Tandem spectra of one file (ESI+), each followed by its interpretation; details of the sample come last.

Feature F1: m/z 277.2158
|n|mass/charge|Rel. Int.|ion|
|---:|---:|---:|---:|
|1|55.054|2015|C4H7+|
|2|67.054|4167|C5H7+|
|3|69.070|2243|C5H9+|
|4|79.054|4611|C6H7+|
|5|81.033|3354|C5H5O+|
|6|81.070|4292|C6H9+|
|7|93.070|4758|C7H9+|
|8|95.049|2783|C6H7O+|
|9|95.086|1826|C7H11+|
|10|105.070|2008|C8H9+|
|11|107.085|2834|C8H11+|
|12|121.101|1942|C9H13+|
|13|151.112|2514|C10H15O+|
|14|277.216|9999|C18H29O2+ (precursor)|
Composition C18H29O2+; not identified further. Confidence 1.00. Eluted at 8.1 min.

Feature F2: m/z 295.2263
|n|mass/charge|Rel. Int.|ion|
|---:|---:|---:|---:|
|1|55.054|2235|C4H7+|
|2|67.054|3427|C5H7+|
|3|69.070|3352|C5H9+|
|4|79.054|2531|C6H7+|
|5|81.033|5029|C5H5O+|
|6|81.070|3889|C6H9+|
|7|83.049|1252|C5H7O+|
|8|93.070|2228|C7H9+|
|9|95.049|2932|C6H7O+|
|10|95.085|1756|C7H11+|
|11|105.070|1622|C8H9+|
|12|107.085|1977|C8H11+|
|13|151.111|3191|C10H15O+|
|14|277.216|9999|C18H29O2+ loss of H2O|
Composition C18H31O3+; not identified further. Confidence 1.00. Eluted at 8.1 min.

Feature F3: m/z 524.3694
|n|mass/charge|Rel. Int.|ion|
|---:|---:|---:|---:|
|1|57.070|501|C4H9+|
|2|60.081|1250|C3H10N+|
|3|69.070|293||
|4|71.085|362||
|5|86.096|4372|C5H12N+|
|6|88.039|292||
|7|95.086|319||
|8|98.984|519|H4O4P+|
|9|104.107|8002|C5H14NO+|
|10|125.000|2152|C2H6O4P+|
|11|155.010|291||
|12|184.073|9999|C5H15NO4P+|
|13|506.358|582|C26H53NO6P+ loss of H2O|
|14|524.371|2773|C26H55NO7P+ (precursor)|
Level 3: LPC 18:0 | C26H54NO7P | [M+H]+. The spectrum gives chain length, not branching or attachment site. Eluted at 8.2 min.

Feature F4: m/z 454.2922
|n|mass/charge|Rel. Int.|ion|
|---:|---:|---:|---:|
|1|57.034|577|C3H5O+|
|2|57.070|2534|C4H9+|
|3|62.060|2822|C2H8NO+|
|4|67.054|774|C5H7+|
|5|69.070|726|C5H9+|
|6|71.085|1891|C5H11+|
|7|81.070|1022|C6H9+|
|8|83.085|832|C6H11+|
|9|85.101|939|C6H13+|
|10|95.085|1213|C7H11+|
|11|98.984|903|H4O4P+|
|12|282.278|1212|C18H36NO+|
|13|313.273|9999|C19H37O3+|
|14|393.239|695|C19H38O6P+ loss of C2H7NO|
Fragments are those of a lysophosphatidylethanolamine. Mass fits LPE 16:0, C21H44NO7P, as [M+H]+. Eluted at 8.2 min.

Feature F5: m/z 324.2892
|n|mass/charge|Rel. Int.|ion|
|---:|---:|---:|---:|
|1|55.054|495|C4H7+|
|2|62.060|9999|C2H8NO+|
|3|67.054|1487|C5H7+|
|4|69.070|717|C5H9+|
|5|79.054|254||
|6|81.070|1247|C6H9+|
|7|83.085|304||
|8|93.070|383||
|9|95.085|1132|C7H11+|
|10|107.085|250||
|11|109.101|517|C8H13+|
|12|306.279|366||
|13|307.262|413|C20H35O2+ loss of NH3|
|14|324.289|2270|C20H38NO2+ (precursor)|
[M+H]+ of NAE 18:2, C20H37NO2. Confidence 0.99. Eluted at 8.2 min.

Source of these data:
Organism: Mus musculus
Acquired on: Q Exactive
Preparation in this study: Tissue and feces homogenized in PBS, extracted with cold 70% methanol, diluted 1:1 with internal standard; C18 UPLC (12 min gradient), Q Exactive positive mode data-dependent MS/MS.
Material: feces
Genotype: heterozygous Baat knockout
Extract: 70% methanol
Study: BAAT knockout mouse metabolome
